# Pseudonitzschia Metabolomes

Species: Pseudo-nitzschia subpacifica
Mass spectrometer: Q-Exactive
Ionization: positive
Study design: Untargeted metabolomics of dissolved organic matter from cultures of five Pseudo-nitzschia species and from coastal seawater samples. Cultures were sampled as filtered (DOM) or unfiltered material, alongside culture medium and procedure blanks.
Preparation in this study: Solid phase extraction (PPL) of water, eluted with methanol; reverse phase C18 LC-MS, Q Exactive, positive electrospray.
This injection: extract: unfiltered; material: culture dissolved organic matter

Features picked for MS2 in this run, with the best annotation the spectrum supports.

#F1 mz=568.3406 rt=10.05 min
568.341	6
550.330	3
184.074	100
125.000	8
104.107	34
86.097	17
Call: lysophosphatidylcholine; LPC 22:6; C30H50NO7P; [M+H]+.
Peaks:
  86.097 C5H12N+
  104.107 C5H14NO+
  125.000 C2H6O4P+
  184.074 C5H15NO4P+
  568.341 precursor

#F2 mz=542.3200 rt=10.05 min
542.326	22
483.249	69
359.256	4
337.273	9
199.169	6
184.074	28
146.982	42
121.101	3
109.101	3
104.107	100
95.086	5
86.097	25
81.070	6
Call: Ion C26H50NNaO7P+, likely [M+Na]+ of C26H50NO7P; structure open. Class: Glycerophospholipids. Estimated probability 0.97.
Peaks:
  81.070 C6H9+
  86.097 C5H12N+
  95.086 C7H11+
  104.107 C5H14NO+
  146.982 C2H5NaO4P+
  199.169 C12H23O2+
  337.273 C21H37O3+
  483.249 C23H41NaO7P+ (loss of C3H9N)
  542.326 precursor

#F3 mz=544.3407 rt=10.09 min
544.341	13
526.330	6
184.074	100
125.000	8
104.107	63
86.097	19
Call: Lipid: LPC 20:4 (C28H50NO7P, [M+H]+).
Peaks:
  86.097 C5H12N+
  104.107 C5H14NO+
  125.000 C2H6O4P+
  184.074 C5H15NO4P+
  526.330 C28H49NO6P+ (loss of H2O)
  544.341 precursor

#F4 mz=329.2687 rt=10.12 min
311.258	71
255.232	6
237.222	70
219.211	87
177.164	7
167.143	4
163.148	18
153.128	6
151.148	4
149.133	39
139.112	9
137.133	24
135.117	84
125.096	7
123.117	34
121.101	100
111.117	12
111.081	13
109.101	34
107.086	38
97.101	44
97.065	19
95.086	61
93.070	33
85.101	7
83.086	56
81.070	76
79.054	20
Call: Ion formula C19H37O4+; adduct and structure open. Class: Glycerolipids. Estimated probability 1.00.
Peaks:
  79.054 C6H7+
  81.070 C6H9+
  83.086 C6H11+
  85.101 C6H13+
  93.070 C7H9+
  95.086 C7H11+
  97.065 C6H9O+
  97.101 C7H13+
  107.086 C8H11+
  109.101 C8H13+
  111.081 C7H11O+
  111.117 C8H15+
  121.101 C9H13+
  123.117 C9H15+
  125.096 C8H13O+
  135.117 C10H15+
  137.133 C10H17+
  139.112 C9H15O+
  149.133 C11H17+
  151.148 C11H19+
  153.128 C10H17O+
  163.148 C12H19+
  167.143 C11H19O+
  177.164 C13H21+
  219.211 C16H27+
  237.222 C16H29O+ (loss of C3H8O3)
  255.232 C16H31O2+ (loss of C3H6O2)
  311.258 C19H35O3+ (loss of H2O)

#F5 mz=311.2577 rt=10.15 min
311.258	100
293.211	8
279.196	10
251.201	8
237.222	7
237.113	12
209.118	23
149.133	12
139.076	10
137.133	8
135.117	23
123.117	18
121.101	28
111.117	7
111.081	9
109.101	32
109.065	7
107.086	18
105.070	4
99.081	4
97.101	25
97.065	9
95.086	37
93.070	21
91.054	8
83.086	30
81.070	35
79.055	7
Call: Ion formula C19H35O3+; adduct and structure open. Class: Glycerolipids. Estimated probability 1.00.
Peaks:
  79.055 C6H7+
  81.070 C6H9+
  83.086 C6H11+
  91.054 C7H7+
  93.070 C7H9+
  95.086 C7H11+
  97.065 C6H9O+
  97.101 C7H13+
  99.081 C6H11O+
  105.070 C8H9+
  107.086 C8H11+
  109.065 C7H9O+
  109.101 C8H13+
  111.081 C7H11O+
  111.117 C8H15+
  121.101 C9H13+
  123.117 C9H15+
  135.117 C10H15+
  137.133 C10H17+
  139.076 C8H11O2+
  149.133 C11H17+
  237.222 C16H29O+ (loss of C3H6O2)
  251.201 C16H27O2+ (loss of C3H8O)
  311.258 precursor

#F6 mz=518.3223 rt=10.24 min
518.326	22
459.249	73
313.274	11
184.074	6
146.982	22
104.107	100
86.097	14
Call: LPC 16:0, C24H50NO7P, [M+Na]+ (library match).
Peaks:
  86.097 C5H12N+
  104.107 C5H14NO+
  146.982 C2H5NaO4P+
  313.274 C19H37O3+
  459.249 C21H41NaO7P+ (loss of C3H9N)
  518.326 precursor

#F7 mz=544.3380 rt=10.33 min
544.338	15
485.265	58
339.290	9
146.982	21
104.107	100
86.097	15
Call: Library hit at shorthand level: LPC 18:1 | C26H52NO7P | [M+Na]+.
Peaks:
  86.097 C5H12N+
  104.107 C5H14NO+
  146.982 C2H5NaO4P+
  339.290 C21H39O3+
  485.265 C23H43NaO7P+ (loss of C3H9N)
  544.338 precursor

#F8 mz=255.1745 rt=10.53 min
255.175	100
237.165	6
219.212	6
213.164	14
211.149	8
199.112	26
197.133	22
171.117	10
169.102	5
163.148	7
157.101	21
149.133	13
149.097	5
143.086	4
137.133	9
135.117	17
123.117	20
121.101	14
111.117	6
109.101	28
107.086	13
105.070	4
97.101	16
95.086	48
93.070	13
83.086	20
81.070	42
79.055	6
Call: Ion formula C18H23O+; adduct and structure open. Estimated probability 1.00.
Peaks:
  79.055 C6H7+
  81.070 C6H9+
  83.086 C6H11+
  93.070 C7H9+
  95.086 C7H11+
  97.101 C7H13+
  105.070 C8H9+
  107.086 C8H11+
  109.101 C8H13+
  111.117 C8H15+
  121.101 C9H13+
  123.117 C9H15+
  135.117 C10H15+
  137.133 C10H17+
  143.086 C11H11+
  149.097 C10H13O+
  149.133 C11H17+
  157.101 C12H13+ (loss of C6H10O)
  163.148 C12H19+ (loss of C6H4O)
  169.102 C13H13+ (loss of C5H10O)
  171.117 C13H15+ (loss of C5H8O)
  197.133 C15H17+ (loss of C3H6O)
  199.112 C14H15O+ (loss of C4H8)
  211.149 C16H19+ (loss of C2H4O)
  213.164 C16H21+ (loss of C2H2O)
  237.165 C18H21+ (loss of H2O)
  255.175 precursor

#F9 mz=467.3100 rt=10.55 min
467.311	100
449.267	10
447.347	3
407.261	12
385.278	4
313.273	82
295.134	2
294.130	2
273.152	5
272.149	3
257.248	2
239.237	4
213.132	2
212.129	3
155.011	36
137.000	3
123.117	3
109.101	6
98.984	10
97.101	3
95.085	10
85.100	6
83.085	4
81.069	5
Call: No annotation.

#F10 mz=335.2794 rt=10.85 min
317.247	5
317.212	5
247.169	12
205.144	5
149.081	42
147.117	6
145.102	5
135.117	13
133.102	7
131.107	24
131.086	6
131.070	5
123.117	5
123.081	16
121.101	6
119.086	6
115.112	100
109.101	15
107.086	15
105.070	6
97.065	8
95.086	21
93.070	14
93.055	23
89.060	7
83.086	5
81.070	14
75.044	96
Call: Ion C18H39O5+, likely [M+H]+ of C18H38O5; structure open. Estimated probability 0.93.
Peaks:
  75.044 C3H7O2+
  81.070 C6H9+
  83.086 C6H11+
  93.055 C3H9O3+
  93.070 C7H9+
  95.086 C7H11+
  97.065 C6H9O+
  105.070 C8H9+
  107.086 C8H11+
  109.101 C8H13+
  115.112 C7H15O+
  119.086 C9H11+
  121.101 C9H13+
  123.081 C8H11O+
  123.117 C9H15+
  131.070 C6H11O3+
  131.086 C10H11+
  131.107 C7H15O2+
  133.102 C10H13+
  135.117 C10H15+
  145.102 C11H13+
  147.117 C11H15+
  149.081 C6H13O4+
  205.144 C10H21O4+

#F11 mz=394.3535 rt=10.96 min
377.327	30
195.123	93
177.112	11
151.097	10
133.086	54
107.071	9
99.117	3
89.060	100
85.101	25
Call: Ion C21H48NO5+, likely [M+NH4]+ of C21H44O5; structure open. Estimated probability 0.96.
Possible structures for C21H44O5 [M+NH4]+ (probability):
  2-[2-[2-(2-tridecoxyethoxy)ethoxy]ethoxy]ethanol, CCCCCCCCCCCCCOCCOCCOCCOCCO: 0.13
  2-[2-[2-(2-tridecan-7-yloxyethoxy)ethoxy]ethoxy]ethanol, CCCCCCC(CCCCCC)OCCOCCOCCOCCO: 0.06
  CCCCCCCCCCCC(C)OCCOCCOCCOCCO (in silico): 0.04
  not listed: 0.77
Peaks:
  85.101 C6H13+
  107.071 C4H11O3+
  151.097 C6H15O4+
  195.123 C8H19O5+
  377.327 C21H45O5+ (loss of NH3)

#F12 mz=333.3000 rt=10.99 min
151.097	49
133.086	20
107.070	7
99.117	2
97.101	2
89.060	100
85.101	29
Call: Ion formula C19H41O4+; adduct and structure open. Class: Organooxygen compounds. Estimated probability 1.00.
Peaks:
  85.101 C6H13+
  107.070 C4H11O3+
  151.097 C6H15O4+

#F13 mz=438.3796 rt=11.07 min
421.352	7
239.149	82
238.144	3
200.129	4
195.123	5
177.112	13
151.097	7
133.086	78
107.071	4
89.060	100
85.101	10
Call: Ion C23H52NO6+, likely [M+NH4]+ of C23H48O6; structure open. Estimated probability 0.97.
Possible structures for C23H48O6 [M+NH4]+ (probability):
  2-[2-[2-[2-(2-tridecoxyethoxy)ethoxy]ethoxy]ethoxy]ethanol, CCCCCCCCCCCCCOCCOCCOCCOCCOCCO: 0.30
  not listed: 0.70
Peaks:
  85.101 C6H13+
  107.071 C4H11O3+
  151.097 C6H15O4+
  195.123 C8H19O5+
  200.129 C10H18NO3+
  239.149 C10H23O6+
  421.352 C23H49O6+ (loss of NH3)

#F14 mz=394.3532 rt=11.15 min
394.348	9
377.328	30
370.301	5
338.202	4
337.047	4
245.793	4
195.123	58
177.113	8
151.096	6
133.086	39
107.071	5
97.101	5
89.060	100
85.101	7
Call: Ion C21H48NO5+, likely [M+NH4]+ of C21H44O5; structure open. Estimated probability 0.95.
Possible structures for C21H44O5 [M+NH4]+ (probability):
  2-[2-[2-(2-tridecoxyethoxy)ethoxy]ethoxy]ethanol, CCCCCCCCCCCCCOCCOCCOCCOCCO: 0.13
  2-[2-[2-(2-tridecan-7-yloxyethoxy)ethoxy]ethoxy]ethanol, CCCCCCC(CCCCCC)OCCOCCOCCOCCO: 0.06
  CCCCCCCCCCCC(C)OCCOCCOCCOCCO (in silico): 0.04
  not listed: 0.77
Peaks:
  85.101 C6H13+
  97.101 C7H13+
  107.071 C4H11O3+
  151.096 C6H15O4+
  195.123 C8H19O5+
  377.328 C21H45O5+ (loss of NH3)

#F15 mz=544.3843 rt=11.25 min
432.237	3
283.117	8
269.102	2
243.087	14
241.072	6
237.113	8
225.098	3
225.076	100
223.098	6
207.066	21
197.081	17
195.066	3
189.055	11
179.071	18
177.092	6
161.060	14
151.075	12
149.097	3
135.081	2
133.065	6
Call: No confident match or formula.

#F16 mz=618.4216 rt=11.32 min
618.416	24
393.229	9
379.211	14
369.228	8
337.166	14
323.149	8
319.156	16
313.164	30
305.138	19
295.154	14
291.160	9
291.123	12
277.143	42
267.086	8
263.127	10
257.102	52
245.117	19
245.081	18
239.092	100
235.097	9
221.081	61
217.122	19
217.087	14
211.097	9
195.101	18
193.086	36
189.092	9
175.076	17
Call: Unassigned.

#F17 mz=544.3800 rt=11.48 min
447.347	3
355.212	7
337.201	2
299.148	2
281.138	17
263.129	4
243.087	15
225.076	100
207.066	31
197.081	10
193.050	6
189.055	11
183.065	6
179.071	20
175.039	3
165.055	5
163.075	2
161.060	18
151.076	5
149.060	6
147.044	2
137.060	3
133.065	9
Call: No annotation.

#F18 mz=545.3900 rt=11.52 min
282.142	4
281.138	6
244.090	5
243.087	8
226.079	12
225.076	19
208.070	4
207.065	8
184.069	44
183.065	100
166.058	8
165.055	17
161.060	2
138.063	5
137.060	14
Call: Unassigned.

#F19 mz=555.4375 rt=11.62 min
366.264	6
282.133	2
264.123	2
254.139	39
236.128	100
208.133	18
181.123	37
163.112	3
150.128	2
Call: The ion is best explained as C31H59N2O6+.
Peaks:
  181.123 C11H17O2+
  208.133 C12H18NO2+
  236.128 C13H18NO3+
  254.139 C13H20NO4+
  366.264 C21H36NO4+

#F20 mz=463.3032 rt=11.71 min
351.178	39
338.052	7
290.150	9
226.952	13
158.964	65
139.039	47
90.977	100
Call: No annotation.

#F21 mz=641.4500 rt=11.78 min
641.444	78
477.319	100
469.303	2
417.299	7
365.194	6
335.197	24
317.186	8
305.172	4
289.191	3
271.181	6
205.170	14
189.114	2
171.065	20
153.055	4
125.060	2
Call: Unknown.

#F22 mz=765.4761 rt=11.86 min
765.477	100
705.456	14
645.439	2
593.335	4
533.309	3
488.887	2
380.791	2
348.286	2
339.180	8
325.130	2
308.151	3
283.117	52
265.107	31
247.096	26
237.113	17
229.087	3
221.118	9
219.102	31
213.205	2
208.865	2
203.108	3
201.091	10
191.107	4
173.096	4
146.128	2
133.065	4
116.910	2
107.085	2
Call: Unknown.
